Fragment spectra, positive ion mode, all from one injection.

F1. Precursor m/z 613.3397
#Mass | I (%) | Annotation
181.049 | 2 | 
227.060 | 3 | 
245.069 | 8 | 
263.078 | 11 | C10H15O8+
267.156 | 35 | 
268.160 | 12 | 
269.163 | 2 | 
285.130 | 3 | 
301.093 | 21 | C13H17O8+
302.097 | 3 | 
319.050 | 2 | 
319.105 | 53 | 
320.112 | 4 | 
337.102 | 2 | 
349.166 | 2 | 
351.180 | 3 | 
353.194 | 3 | 
365.135 | 3 | 
367.170 | 3 | 
367.210 | 3 | 
369.218 | 2 | 
613.341 | 100 | C26H54NaO14+ (precursor)
Call: C26H54O14, seen as [M+Na]+; assigned to HO-PEG13-OH, OCCOCCOCCOCCOCCOCCOCCOCCOCCOCCOCCOCCOCCO. This ion alone may not settle the call. Estimated probability 0.90. Retention time: 3.4 min.

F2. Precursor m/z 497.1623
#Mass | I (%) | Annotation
107.048 | 14 | 
133.065 | 2 | C9H9O+
147.081 | 3 | C10H11O+
151.039 | 3 | C8H7O3+
162.029 | 3 | 
169.047 | 3 | C6H10NaO4+
181.044 | 3 | 
187.111 | 7 | 
213.072 | 6 | C8H14NaO5+
245.069 | 2 | 
255.084 | 3 | 
263.078 | 4 | C10H15O8+
268.096 | 3 | 
281.154 | 5 | 
291.090 | 2 | C8H19O11+
307.154 | 4 | 
308.157 | 3 | 
341.117 | 3 | C14H22NaO8+
357.114 | 8 | 
367.100 | 3 | 
437.139 | 6 | C19H26NaO10+ loss of C2H4O2
497.162 | 100 | C21H30NaO12+ (precursor)
Call: C21H30NaO12+; most likely C21H30O12 as [M+Na]+. No structure assigned. Estimated probability 0.91. Retention time: 3.6 min.

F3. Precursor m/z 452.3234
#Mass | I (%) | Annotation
89.060 | 25 | C4H9O2+
101.097 | 16 | C6H13O+
105.034 | 43 | C7H5O+
107.071 | 15 | C4H11O3+
111.047 | 12 | 
145.122 | 30 | C8H17O2+
149.060 | 21 | C9H9O2+
155.071 | 100 | C8H11O3+
156.072 | 11 | 
157.084 | 21 | C8H13O3+
163.030 | 17 | 
163.134 | 49 | 
173.081 | 12 | C8H13O4+
181.041 | 12 | 
197.013 | 17 | 
215.024 | 20 | 
217.108 | 17 | C10H17O5+
255.160 | 13 | 
261.131 | 12 | 
285.064 | 14 | 
295.074 | 59 | 
317.196 | 47 | 
Call: The ion is C22H46NO8+. Estimated probability 1.00. Retention time: 6.7 min.

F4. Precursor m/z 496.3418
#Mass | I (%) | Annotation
86.097 | 5 | C5H12N+
104.108 | 14 | C5H14NO+
125.000 | 5 | C2H6O4P+
184.074 | 100 | 
185.077 | 6 | 
258.110 | 4 | 
313.273 | 4 | C19H37O3+
478.328 | 4 | C24H49NO6P+ loss of H2O
496.342 | 18 | C24H51NO7P+ (precursor)
Call: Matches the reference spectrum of LPC 16:0: C24H50NO7P, ion [M+H]+. Compound class: lysophosphatidylcholine. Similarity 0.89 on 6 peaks. Retention time: 6.5 min.

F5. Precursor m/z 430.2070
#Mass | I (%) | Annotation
89.060 | 5 | C4H9O2+
105.033 | 14 | C7H5O+
115.039 | 3 | 
133.102 | 4 | 
149.059 | 100 | C9H9O2+
150.063 | 9 | 
157.102 | 4 | C12H13+
159.064 | 3 | 
175.111 | 21 | C12H15O+
193.087 | 7 | C11H13O3+
215.019 | 5 | C8H7O7+
235.133 | 33 | C14H19O3+
236.132 | 5 | 
295.086 | 3 | 
427.268 | 12 | 
428.274 | 4 | 
Call: C20H32NO9+; most likely C20H28O9 as [M+NH4]+. No structure assigned. Likely class: Benzene and substituted derivatives. Estimated probability 0.91. Retention time: 4.8 min.

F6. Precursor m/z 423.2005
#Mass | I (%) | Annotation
107.049 | 5 | C7H7O+
145.062 | 6 | 
163.074 | 12 | C10H11O2+
167.070 | 100 | C9H11O3+
168.073 | 14 | 
174.064 | 5 | 
175.077 | 5 | 
180.989 | 14 | 
193.086 | 11 | C11H13O3+
206.087 | 7 | 
207.103 | 5 | C12H15O3+
217.085 | 6 | C13H13O3+
219.101 | 5 | C13H15O3+
233.075 | 11 | 
234.080 | 5 | 
235.129 | 5 | 
245.069 | 10 | 
251.086 | 11 | 
263.081 | 11 | 
383.165 | 23 | C19H27O8+ loss of C3H4
384.167 | 7 | 
423.196 | 9 | 
Call: C22H31O8+; most likely C22H30O8 as [M+H]+. No structure assigned. Estimated probability 0.95. Retention time: 3.5 min.
Ranked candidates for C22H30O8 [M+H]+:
5,5'-Dimethoxysecoisolariciresinol, COc1cc(CC(CO)C(CO)Cc2cc(OC)c(O)c(OC)c2)cc(OC)c1O 0.48
COc1cc(CC(O)C(O)CC(O)CCc2cc(OC)c(O)c(OC)c2)ccc1O 0.04
something else 0.48

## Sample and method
Organism: Homo sapiens
MS platform: maXis
Preparation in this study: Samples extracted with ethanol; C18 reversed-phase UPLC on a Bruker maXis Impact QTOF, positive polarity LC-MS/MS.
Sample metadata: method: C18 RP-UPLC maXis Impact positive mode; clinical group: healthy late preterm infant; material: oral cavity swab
